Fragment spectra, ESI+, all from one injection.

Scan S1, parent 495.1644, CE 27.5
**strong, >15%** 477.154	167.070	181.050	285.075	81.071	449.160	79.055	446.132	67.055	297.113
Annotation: The ion is C27H27O9+.
Peak formulas, by exact mass: 67.055: C5H7+; 79.055: C6H7+; 81.071: C6H9+; 167.070: C9H11O3+; 181.050: C9H9O4+; 285.075: C16H13O5+; 297.113: C18H17O4+; 449.160: C26H25O7+ (CH2O2 lost); 477.154: C27H25O8+ (H2O lost)

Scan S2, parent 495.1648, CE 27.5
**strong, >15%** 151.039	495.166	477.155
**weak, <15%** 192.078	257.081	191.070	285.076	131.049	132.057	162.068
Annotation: Ion formula probably C27H27O9+.
Peak formulas, by exact mass: 131.049: C9H7O+; 151.039: C8H7O3+; 191.070: C11H11O3+; 257.081: C15H13O4+; 285.076: C16H13O5+; 477.155: C27H25O8+ (H2O lost); 495.166: C27H27O9+ precursor

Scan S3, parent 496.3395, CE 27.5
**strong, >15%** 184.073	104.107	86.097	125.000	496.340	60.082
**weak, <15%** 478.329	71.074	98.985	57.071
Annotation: lysophosphatidylcholine; LPC 16:0; C24H50NO7P; [M+H]+. Branching and the place of the chain on the backbone are not determined.
Peak formulas, by exact mass: 60.082: C3H10N+; 86.097: C5H12N+; 104.107: C5H14NO+; 125.000: C2H6O4P+; 184.073: C5H15NO4P+; 478.329: C24H49NO6P+ (H2O lost); 496.340: C24H51NO7P+ precursor

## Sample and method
Study organism: Indigofera bungeana
Mass spectrometer: Q Exactive
Project: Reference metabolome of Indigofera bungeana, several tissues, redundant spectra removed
